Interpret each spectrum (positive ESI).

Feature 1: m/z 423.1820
major: 423.183 [precursor]. minor: 106.048 / 144.992 / 177.054 [C10H9O3+] / 178.062 / 247.018 / 261.132 / 291.092 [C8H19O11+] / 293.013.
ID: Ion C16H32NaO11+, likely [M+Na]+ of C16H32O11; structure open. Likely class: Organooxygen compounds. This ion alone may not settle the call. Confidence 0.92. Eluted at 81 s.

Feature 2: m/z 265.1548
major: 145.028 [C9H5O2+] / 177.054 [C10H9O3+ feruloyl acylium] / 265.154 [precursor]. minor: 178.060 / 248.125 [C14H18NO3+].
ID: C14H20N2O3, seen as [M+H]+; assigned to Feruloylputrescine, COc1cc(C=CC(=O)NCCCCN)ccc1O. Confidence 0.98. Eluted at 90 s.
Chance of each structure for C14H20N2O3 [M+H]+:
- Feruloylputrescine, COc1cc(C=CC(=O)NCCCCN)ccc1O (0.98)
- other (0.02)

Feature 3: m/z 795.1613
major: 177.052 / 233.027 / 409.075. minor: 117.020 / 134.038 / 145.024 [C7H6NaO2+] / 174.095 / 179.046 [C11H8NaO+] / 199.036 [C10H8NaO3+] / 259.116 / 313.003 / 342.123 / 381.043 / 388.071 / 405.065 / 406.163 / 410.077 / 411.084 / 469.991 / 486.991 / 617.071 / 635.070.
ID: Composition C32H36NaO22+; not identified further. Confidence 0.97. Eluted at 100 s.

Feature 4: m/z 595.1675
major: 325.071 [C18H13O6+] / 337.070 [C19H13O6+] / 457.115 / 475.123 [C23H23O11+] / 529.131 [C26H25O12+] / 577.154 [C27H29O14+] / 578.165 / 595.167 [precursor]. minor: 295.056 / 349.069 / 373.067 / 379.082 / 409.086 / 415.105 / 427.102 [C22H19O9+] / 439.097 / 458.114 / 505.114 / 559.136 / 559.169 / 560.153 / 577.105.
ID: Tentative: Vicenin 2 (C27H30O15, [M+H]+), O=c1cc(-c2ccc(O)cc2)oc2c(C3OC(CO)C(O)C(O)C3O)c(O)c(C3OC(CO)C(O)C(O)C3O)c(O)c12, or a close isomer. Compound class: Phenylpropanoids and polyketides > Flavonoids. Eluted at 110 s.

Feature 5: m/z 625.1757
major: 325.077 [C11H17O11+] / 326.071 / 355.081 [C19H15O7+] / 367.080 [C20H15O7+] / 385.085 / 433.096 [C17H21O13+] / 439.101 / 469.113 [C17H25O15+] / 487.118 [C24H23O11+] / 505.163 / 511.126 / 552.886 / 553.135 [C28H25O12+] / 571.172 / 589.156 [C28H29O14+] / 590.158 / 607.166 [C28H31O15+] / 608.196 / 622.036 / 625.174 [precursor]. minor: 338.079 / 505.109 [C27H21O10+].
ID: Composition C28H33O16+; not identified further. Confidence 0.97. Eluted at 118 s.

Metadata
Sample origin: Citrus sinensis
MS platform: maXis 4G
Study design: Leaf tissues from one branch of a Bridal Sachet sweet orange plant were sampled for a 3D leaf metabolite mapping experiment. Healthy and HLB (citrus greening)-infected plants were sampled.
Extract: ethanol (100%)
Material: leaf
Title: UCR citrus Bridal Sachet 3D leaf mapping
Keywords: citrus, orange, HLB, greening, leaf
